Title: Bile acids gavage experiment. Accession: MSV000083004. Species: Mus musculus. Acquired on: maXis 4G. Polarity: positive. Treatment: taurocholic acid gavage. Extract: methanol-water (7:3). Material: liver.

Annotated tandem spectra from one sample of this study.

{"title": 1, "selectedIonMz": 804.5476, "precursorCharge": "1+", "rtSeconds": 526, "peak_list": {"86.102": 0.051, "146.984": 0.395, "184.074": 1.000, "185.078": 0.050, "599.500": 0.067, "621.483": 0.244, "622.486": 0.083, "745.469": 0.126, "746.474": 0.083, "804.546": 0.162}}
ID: Peaks explained: 746.474 C40H70NNaO8P+, 146.984 C4H4O4P+. Composition C44H80NNaO8P+; not identified further. Likely class: Glycerophospholipids.

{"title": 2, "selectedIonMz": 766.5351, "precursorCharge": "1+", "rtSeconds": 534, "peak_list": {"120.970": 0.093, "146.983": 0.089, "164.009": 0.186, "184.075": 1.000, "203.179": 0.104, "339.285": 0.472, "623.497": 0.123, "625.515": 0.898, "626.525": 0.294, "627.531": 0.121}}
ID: Assigned ions: 626.525 C37H73NO4P+, 203.179 C15H23+, 184.075 C12H10NO+. Composition C43H77NO8P+; not identified further. Likely class: Glycerophospholipids.

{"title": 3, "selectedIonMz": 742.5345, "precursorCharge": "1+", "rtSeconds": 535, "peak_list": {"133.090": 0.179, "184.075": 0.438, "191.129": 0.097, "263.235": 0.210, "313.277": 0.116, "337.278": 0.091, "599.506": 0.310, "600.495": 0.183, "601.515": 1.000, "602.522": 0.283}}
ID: Main product ions: 599.506 C39H67O4+, 191.129 C9H19O4+. Composition C41H77NO8P+; not identified further. Likely class: Glycerophospholipids.

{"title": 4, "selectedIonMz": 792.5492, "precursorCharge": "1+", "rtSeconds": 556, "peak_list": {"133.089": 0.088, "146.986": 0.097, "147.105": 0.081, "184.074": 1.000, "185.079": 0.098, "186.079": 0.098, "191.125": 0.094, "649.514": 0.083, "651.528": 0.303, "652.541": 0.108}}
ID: Main product ions: 652.541 C39H75NO4P+, 184.074 C5H15NO4P+, 146.986 C4H4O4P+. Composition C45H79NO8P+; not identified further. Likely class: Glycerophospholipids.

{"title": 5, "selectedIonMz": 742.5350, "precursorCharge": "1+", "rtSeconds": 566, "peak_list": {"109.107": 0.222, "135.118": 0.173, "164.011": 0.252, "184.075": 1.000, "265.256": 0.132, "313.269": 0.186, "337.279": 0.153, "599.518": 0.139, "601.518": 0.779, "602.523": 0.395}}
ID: Main product ions: 601.518 C39H69O4+, 599.518 C36H72O4P+, 164.011 C4H7NO4P+. Composition C41H77NO8P+; not identified further. Likely class: Glycerophospholipids.

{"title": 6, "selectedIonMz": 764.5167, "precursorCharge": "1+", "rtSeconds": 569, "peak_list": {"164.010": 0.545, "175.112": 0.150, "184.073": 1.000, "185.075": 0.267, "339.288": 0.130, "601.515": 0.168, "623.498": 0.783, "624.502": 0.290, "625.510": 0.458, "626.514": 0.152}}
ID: Composition C41H76NNaO8P+; not identified further. Likely class: Glycerophospholipids.

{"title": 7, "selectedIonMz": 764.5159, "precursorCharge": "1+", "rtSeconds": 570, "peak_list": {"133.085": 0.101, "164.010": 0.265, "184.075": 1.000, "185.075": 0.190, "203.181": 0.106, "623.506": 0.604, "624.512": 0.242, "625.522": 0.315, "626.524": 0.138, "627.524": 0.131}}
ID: Composition C41H76NNaO8P+; not identified further. This ion alone may not settle the call.

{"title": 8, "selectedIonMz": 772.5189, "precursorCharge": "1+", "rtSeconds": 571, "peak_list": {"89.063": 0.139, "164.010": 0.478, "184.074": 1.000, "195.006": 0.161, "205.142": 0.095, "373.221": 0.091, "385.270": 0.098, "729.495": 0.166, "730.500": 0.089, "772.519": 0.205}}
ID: Composition C43H76NNaO7P+; not identified further. This ion alone may not settle the call.

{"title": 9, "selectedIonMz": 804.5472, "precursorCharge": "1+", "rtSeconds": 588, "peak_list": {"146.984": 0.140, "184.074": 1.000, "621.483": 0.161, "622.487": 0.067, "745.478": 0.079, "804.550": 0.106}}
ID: Peaks explained: 184.074 C5H15NO4P+, 146.984 C4H4O4P+. [M+H]+ of PC 38:7, C46H78NO8P.

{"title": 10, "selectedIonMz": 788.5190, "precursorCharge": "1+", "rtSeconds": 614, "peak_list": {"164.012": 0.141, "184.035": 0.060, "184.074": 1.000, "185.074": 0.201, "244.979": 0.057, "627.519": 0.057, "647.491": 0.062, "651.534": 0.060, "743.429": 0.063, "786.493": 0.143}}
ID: Fragment formulas: 651.534 C43H71O4+, 184.074 C5H15NO4P+. Level 4: C45H75NO8P+.

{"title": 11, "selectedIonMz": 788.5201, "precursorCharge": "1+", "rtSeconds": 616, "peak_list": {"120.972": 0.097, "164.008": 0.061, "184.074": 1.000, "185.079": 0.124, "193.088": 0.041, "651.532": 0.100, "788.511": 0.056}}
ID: The ion is best explained as C45H75NO8P+.

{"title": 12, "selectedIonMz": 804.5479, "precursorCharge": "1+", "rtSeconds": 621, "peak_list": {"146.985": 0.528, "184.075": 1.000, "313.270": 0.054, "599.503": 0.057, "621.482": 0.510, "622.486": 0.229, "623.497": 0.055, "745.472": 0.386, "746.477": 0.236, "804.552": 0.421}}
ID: Main product ions: 746.477 C40H70NNaO8P+, 146.985 C4H4O4P+. Composition C44H80NNaO8P+; not identified further. Likely class: Glycerophospholipids.

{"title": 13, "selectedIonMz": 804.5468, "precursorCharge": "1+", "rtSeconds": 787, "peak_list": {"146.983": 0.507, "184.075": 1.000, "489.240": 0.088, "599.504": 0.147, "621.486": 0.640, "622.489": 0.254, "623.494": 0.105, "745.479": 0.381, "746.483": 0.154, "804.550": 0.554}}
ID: Assigned ions: 745.479 C41H71NaO8P+, 489.240 C25H39NaO6P+, 184.075 C12H10NO+, 146.983 C2H5NaO4P+. Composition C44H80NNaO8P+; not identified further. Likely class: Glycerophospholipids.

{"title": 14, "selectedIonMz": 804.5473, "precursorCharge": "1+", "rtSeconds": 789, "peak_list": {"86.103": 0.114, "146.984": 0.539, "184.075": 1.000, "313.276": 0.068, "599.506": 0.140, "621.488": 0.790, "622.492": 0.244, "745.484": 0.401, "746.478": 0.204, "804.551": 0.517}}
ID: Assigned ions: 746.478 C40H70NNaO8P+, 745.484 C41H71NaO8P+, 313.276 C19H37O3+, 146.984 C4H4O4P+. Composition C44H80NNaO8P+; not identified further.
